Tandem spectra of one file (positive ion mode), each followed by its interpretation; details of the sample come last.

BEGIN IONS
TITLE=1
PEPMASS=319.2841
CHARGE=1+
89.0597 999
151.0965 352 C6H15O4+ loss of C12H24
133.0860 213
85.1012 161 C6H13+
114.0632 67
107.0703 50 C4H11O3+
113.0594 49
87.0443 42
109.1012 26
97.1012 22 C7H13+
95.0858 21
81.0702 18
135.1167 16
271.9453 14
301.2152 14
137.1325 12
90.9753 12
111.1171 11 C8H15+
125.1334 10
END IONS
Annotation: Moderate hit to Triethylene Glycol Monododecyl Ether, CCCCCCCCCCCCOCCOCCOCCO; C18H38O4 as [M+H]+. The formula is firmer than the structure. The spectrum does not place double bonds or branches. RT 331 s.

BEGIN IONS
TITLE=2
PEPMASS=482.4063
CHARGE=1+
89.0598 999
133.0858 625
283.1755 370 C12H27O7+ loss of C13H29N
85.1013 106 C6H13+
465.3799 93 C25H53O7+ loss of NH3
334.3098 81 C22H40NO+ loss of C3H16O6
95.0855 51 C7H11+
109.1010 50 C8H13+
111.1452 48
263.9934 48
84.9344 44
END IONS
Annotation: C25H56NO7+; most likely C25H52O7 as [M+NH4]+. No structure assigned. Class: Organooxygen compounds. (p = 0.94). RT 337 s.
Candidates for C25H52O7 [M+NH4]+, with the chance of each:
- CCCCCCCCCCCCCOCCOCCOCCOCCOCCOCCO, p=30%
- CC(C)CCCCCCCCCCOCCOCCOCCOCCOCCOCCO, p=9%
- not listed, p=61%

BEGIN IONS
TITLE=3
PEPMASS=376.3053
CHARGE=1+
97.1012 999 C7H13+
129.1274 431 C8H17O+
309.2414 394 C19H33O3+ loss of CH9NO2
277.2157 356 C18H29O2+ loss of C2H13NO3
173.1174 167 C9H17O3+
295.2265 158 C18H31O3+ loss of C2H11NO2
109.1011 156 C8H13+
137.0963 110 C9H13O+
95.0856 75 C7H11+
187.1327 73 C10H19O3+ loss of C10H23NO2
155.1065 71 C9H15O2+
327.2532 58 C19H35O4+ loss of CH7NO
249.2209 56 C17H29O+ loss of C3H13NO4
81.0701 54 C6H9+
93.0699 50 C7H9+
259.2047 46 C18H27O+ loss of C2H15NO4
161.1329 44 C12H17+
123.1170 44 C9H15+
213.1485 42
121.1013 42 C9H13+
119.0856 38
139.1119 36
END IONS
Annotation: C20H42NO5+; most likely C20H38O5 as [M+NH4]+. No structure assigned. Class: Fatty Acyls. (p = 0.99). RT 317 s.

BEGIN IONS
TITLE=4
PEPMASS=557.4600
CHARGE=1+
81.0700 999 C6H9+
95.0855 885 C7H11+
109.1012 362 C8H13+
93.0698 306 C7H9+
279.2317 305 C18H31O2+
107.0854 240 C8H11+
557.4586 235 precursor
123.1169 235 C9H15+
135.1167 224 C10H15+
121.1009 214 C9H13+
261.2216 174 C18H29O+
137.1323 172 C10H17+
79.0544 171 C6H7+
149.1322 170 C11H17+
131.0856 163 C10H11+
173.1324 149 C13H17+
159.1166 139 C12H15+
119.0855 102 C9H11+
105.0698 98 C8H9+
83.0855 94 C6H11+
163.1483 92 C12H19+
91.0541 83 C7H7+
END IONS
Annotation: The ion is C36H61O4+. Class: Fatty Acyls. (p = 1.00). RT 347 s.

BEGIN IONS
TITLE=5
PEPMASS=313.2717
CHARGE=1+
313.2729 999 precursor
95.0855 237 C7H11+
85.1013 219 C6H13+
81.0701 147 C6H9+
109.1012 138 C8H13+
83.0857 131 C6H11+
257.2471 77 C16H33O2+ loss of C3H4O
97.1012 70 C7H13+
123.1170 50 C9H15+ loss of C10H22O3
98.9843 46
103.0753 35 C5H11O2+
239.2366 35 C16H31O+ loss of C3H6O2
89.0597 34
117.0910 14 C6H13O2+ loss of C13H24O
111.1164 13 C8H15+
137.1325 12 C10H17+ loss of C9H20O3
121.1012 12 C9H13+ loss of C10H24O3
93.0700 11 C7H9+
135.1168 10 C10H15+ loss of C9H22O3
277.2180 9
295.2241 9
149.1326 8
END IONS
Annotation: The ion is C19H37O3+. (p = 1.00). RT 310 s.

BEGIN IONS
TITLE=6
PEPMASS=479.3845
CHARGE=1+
86.0964 999 C5H12N+
146.1173 644 C7H16NO2+
348.3250 164 C23H42NO+ loss of C5H9NO3
285.1634 145
159.0804 142 C11H11O+
131.0863 110 C10H11+
331.1646 97
89.0600 81
105.0695 80 C8H9+
456.0231 77
376.2737 73
145.1010 70 C11H13+
END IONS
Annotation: C28H51N2O4+; most likely C28H50N2O4 as [M+H]+. No structure assigned. Class: Carboxylic acids and derivatives. (p = 0.91). RT 342 s.

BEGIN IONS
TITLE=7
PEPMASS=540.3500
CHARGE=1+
147.0764 999 C5H11N2O3+
130.0499 814 C5H8NO3+
104.0528 252 C4H10NS+
84.0445 205 C4H6NO+
101.0710 47 C4H9N2O+
86.0964 28
366.2839 27
318.2795 10
END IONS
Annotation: The ion is C28H50N3O5S+. Class: Carboxylic acids and derivatives. (p = 0.91). RT 320 s.

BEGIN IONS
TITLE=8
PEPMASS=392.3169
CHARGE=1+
86.0965 999 C5H12N+
132.1018 931 C6H14NO2+
351.1475 191
149.0235 166 C8H5O3+
261.2212 132 C18H29O+ loss of C6H13NO2
392.3145 130 precursor
95.0855 59 C7H11+
150.0265 59
346.3107 36
93.0700 35
243.2112 33
121.1011 32
81.0701 30
145.1015 30
107.0859 30
208.9522 29
102.0547 28
84.0444 27
346.0187 25
131.0854 23
106.0159 23
END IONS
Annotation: C24H42NO3+; most likely C24H41NO3 as [M+H]+. No structure assigned. (p = 0.70). RT 315 s.

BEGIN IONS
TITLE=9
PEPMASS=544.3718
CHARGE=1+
544.3715 999 precursor
431.2878 226
313.1833 171
312.1801 151
120.0807 125 C8H10N+
234.1489 102 C14H20NO2+
235.1525 85
136.0755 72 C8H10NO+
295.1741 65
89.0597 55
294.1694 46
207.1378 46 C13H19O2+
208.1411 43 C9H19N3NaO+
147.0765 38 C5H11N2O3+
133.0862 33
383.3149 33
161.1315 31 C12H17+
162.1365 26
188.1439 20 C13H18N+
130.0494 20 C5H8NO3+
252.1598 19 C14H22NO3+
190.1590 17 C13H20N+
END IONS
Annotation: C29H51N3NaO5+; most likely C29H51N3O5 as [M+Na]+. No structure assigned. (p = 0.92). RT 327 s.

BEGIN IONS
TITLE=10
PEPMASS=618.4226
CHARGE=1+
89.0596 999 C4H9O2+
133.0861 958 C6H13O3+
291.2321 776 C19H31O2+
121.0649 590 C8H9O+
247.2056 558 C17H27O+
165.0908 267 C10H13O2+
374.2651 216
85.1011 197 C6H13+
87.0445 196 C4H7O2+
120.0807 176
149.0957 165 C10H13O+
447.2592 165 C22H39O9+ loss of C10H21NO
163.1125 163 C11H15O+
205.1077 159 C9H17O5+
557.5439 139
402.8130 133
236.8186 131
439.9530 130
148.1324 123
135.0796 121 C9H11O+
215.9057 116
93.0698 114 C7H9+
END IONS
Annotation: C32H60NO10+; most likely C32H56O10 as [M+NH4]+. No structure assigned. (p = 0.93). RT 332 s.
Candidates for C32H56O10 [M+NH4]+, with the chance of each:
- CCCCCCCCCc1ccc(OCCOCCOCCOCCOCCOCCOCCOCCC(=O)O)cc1, p=30%
- CCCCCCCCCc1ccc(OCCOCCOCCOCCOCCOCCOCCOCC(=O)OC)cc1, p=3%
- not listed, p=67%

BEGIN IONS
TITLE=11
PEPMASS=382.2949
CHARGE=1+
120.0656 999 C4H10NO3+
102.0549 357 C4H8NO2+
235.1688 214 C15H23O2+ loss of C7H17NO2
95.0853 62 C7H11+
127.0760 52 C7H11O2+
81.0701 36
93.0695 36
133.1012 36
121.1005 33
241.7822 33
341.2080 32
123.1171 30
79.0818 26
END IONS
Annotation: The ion is C22H40NO4+. (p = 1.00). RT 324 s.

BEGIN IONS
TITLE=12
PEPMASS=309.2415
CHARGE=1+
309.2417 999 precursor
277.2156 833 C18H29O2+ loss of CH4O
81.0700 321 C6H9+
93.0700 285 C7H9+
95.0854 284 C7H11+
107.0856 262 C8H11+
109.1013 248 C8H13+
161.1323 230 C12H17+ loss of C7H16O3
121.1012 226 C9H13+ loss of C10H20O3
147.1170 188 C11H15+ loss of C8H18O3
79.0543 179 C6H7+
133.1011 175 C10H13+ loss of C9H20O3
135.1167 172 C10H15+ loss of C9H18O3
165.1274 170 C11H17O+ loss of C8H16O2
83.0856 170 C6H11+
97.1013 155 C7H13+
91.0540 154 C7H7+
119.0854 152 C9H11+ loss of C10H22O3
123.1165 133 C9H15+ loss of C10H18O3
97.0647 125 C6H9O+
249.2209 119
259.2047 118 C18H27O+ loss of CH6O2
END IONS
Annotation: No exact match. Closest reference: FA 18:1;O methyl ester ([M+H-H2O]+ 295.2632), shifted by +13.9793 (+O -H2). That gives C19H33O3+. The scaffold is a hypothesis. RT 319 s.

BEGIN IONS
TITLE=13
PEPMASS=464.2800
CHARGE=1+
335.2578 999 C21H35O3+ loss of CH8NO4P
169.0256 343 C4H10O5P+
112.9995 326 CH6O4P+
86.0964 237
95.0855 215 C7H11+
81.0699 114 C6H9+
121.1012 82 C9H13+
109.1013 75 C8H13+
261.2217 59 C18H29O+
93.0701 57 C7H9+
317.2499 57
79.0541 57 C6H7+
107.0856 53 C8H11+
205.9874 52
406.4204 52
187.0368 51 C4H12O6P+
159.1165 51 C12H15+
301.3021 47
143.0053 45
131.0855 43 C10H11+
END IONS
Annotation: The ion is C22H43NO7P+. Class: Glycerophospholipids. (p = 1.00). RT 308 s.

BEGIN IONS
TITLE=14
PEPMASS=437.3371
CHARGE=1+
334.3100 999 C22H40NO+ loss of C3H5NO3
362.3045 315 C23H40NO2+ loss of C2H5NO2
95.0853 168 C7H11+
155.0101 77
109.1011 74 C8H13+
339.2902 63 C21H39O3+ loss of C4H6N2O
190.1209 52
175.1079 50 C7H15N2O3+
396.2475 50
337.9083 45
142.0480 42
149.9664 41
165.0925 40
END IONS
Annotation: C25H45N2O4+; most likely C25H44N2O4 as [M+H]+. No structure assigned. Class: Carboxylic acids and derivatives. (p = 0.96). RT 329 s.
Candidates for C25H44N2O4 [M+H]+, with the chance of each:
- CCCCCC=CCC=CCCCCCCCC(=O)NC(C(=O)NCC(=O)O)C(C)C (in silico), p=15%
- not listed, p=85%

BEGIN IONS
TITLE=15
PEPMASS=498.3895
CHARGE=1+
86.0965 999 C5H12N+
161.0921 500 C6H13N2O3+
189.1234 493 C8H17N2O3+
144.0656 447 C6H10NO3+
132.1019 337 C6H14NO2+
143.1181 323 C7H15N2O+
310.2728 133 C19H36NO2+ loss of C8H16N2O3
84.0445 126 C4H6NO+
147.0766 54 C5H11N2O3+
171.1131 45 C8H15N2O2+
457.3020 43
87.0442 39
95.0857 35
296.2579 35
284.1495 35
81.0700 29
154.0857 28
378.3577 26
157.9377 25
203.1382 25
447.3627 22
END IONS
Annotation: C27H52N3O5+; most likely C27H51N3O5 as [M+H]+. No structure assigned. (p = 0.98). RT 333 s.

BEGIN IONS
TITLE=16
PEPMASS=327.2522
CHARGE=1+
277.2157 999 C18H29O2+ loss of CH6O2
309.2416 645 C19H33O3+ loss of H2O
81.0700 414 C6H9+
109.1012 409 C8H13+
93.0699 377 C7H9+
95.0855 360 C7H11+
295.2261 321 C18H31O3+ loss of CH4O
107.0855 283 C8H11+
121.1011 274 C9H13+
249.2211 237 C17H29O+ loss of C2H6O3
139.1117 219
135.1166 219 C10H15+ loss of C9H20O4
119.0855 213 C9H11+
133.1012 211 C10H13+ loss of C9H22O4
165.1273 207 C11H17O+ loss of C8H18O3
79.0543 201 C6H7+
147.1168 195 C11H15+ loss of C8H20O4
105.0699 188 C8H9+
151.1117 182 C10H15O+ loss of C9H20O3
97.1012 173 C7H13+
161.1325 169 C12H17+ loss of C7H18O4
83.0856 156 C6H11+
END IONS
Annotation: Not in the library, but it fragments like methyl (2E,6E,10R)-10,11-dihydroxy-3,7,11-trimethyldodeca-2,6-dienoate (COC(=O)C=C(C)CCC=C(C)CCC(O)C(C)(C)O) offset by +42.0470 = +C3H6. Formula C19H34O4, [M+H]+. Treat the relationship as a lead only. RT 317 s.

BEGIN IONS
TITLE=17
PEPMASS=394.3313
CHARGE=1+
86.0965 999 C5H12N+
132.1018 765 C6H14NO2+
353.2676 140
89.0597 86
140.0706 82
195.1222 72
95.0854 64 C7H11+
81.0702 48 C6H9+
133.0860 27
245.2265 22 C18H29+ loss of C6H15NO3
109.1008 22 C8H13+
190.0861 22
348.3256 19 C23H42NO+ loss of CH2O2
147.1167 14
85.1010 14 C6H13+
114.1497 14
83.0853 13 C6H11+
181.0119 13
156.0661 13
83.0270 12
END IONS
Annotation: Level 3: C24H43NO3 | [M+H]+ | FA 18:2 amide of leucine or isomer. Double-bond position and branching are not determined. (N-acyl amide). RT 340 s.

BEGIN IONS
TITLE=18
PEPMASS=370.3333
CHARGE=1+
86.0965 999 C5H12N+
132.1019 741 C6H14NO2+
335.2937 87 C22H39O2+ loss of H2O + NH3
86.0602 72 C4H8NO+
95.0853 25
81.0701 17
83.0856 15
353.3076 14
345.9559 14
158.0482 14
109.1009 13
END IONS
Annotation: The ion is C22H44NO3+. Class: Carboxylic acids and derivatives. (p = 1.00). RT 344 s.

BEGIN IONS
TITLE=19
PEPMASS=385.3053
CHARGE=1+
130.0499 999 C5H8NO3+
129.0658 442 C5H9N2O2+
84.0445 315 C4H6NO+
147.0763 305 C5H11N2O3+
83.0606 181 C4H7N2+
256.2637 114 C16H34NO+ loss of C5H7NO3
101.0711 84 C4H9N2O+
95.0856 40 C7H11+
239.2375 19 C16H31O+ loss of C5H10N2O3
83.0857 17
81.0697 16 C6H9+
102.0551 15 C4H8NO2+
109.1018 15 C8H13+
85.1013 15 C6H13+
214.2099 11
END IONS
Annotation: Putatively Gln-C16:0 (C21H40N2O4, [M+H]+): CCCCCCCCCCCCCCCC(=O)NC(CCC(N)=O)C(=O)O The spectrum does not place double bonds or branches. RT 319 s.

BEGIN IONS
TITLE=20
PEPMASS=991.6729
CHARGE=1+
184.0733 999 C5H15NO4P+
104.1070 866 C5H14NO+
496.3397 699
86.0965 159 C5H12N+
478.3295 154
124.9998 47 C2H6O4P+
END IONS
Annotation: The ion is C48H101N2O14P2+. Class: Glycerophospholipids. (p = 0.98). RT 309 s.

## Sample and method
Sample origin: Zea mays, Bacillus subtilis
Acquired on: Q-Exactive
Preparation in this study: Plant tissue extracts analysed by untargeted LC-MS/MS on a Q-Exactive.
Material: seed
Time: time point T2
Project: Corn Time Laps II
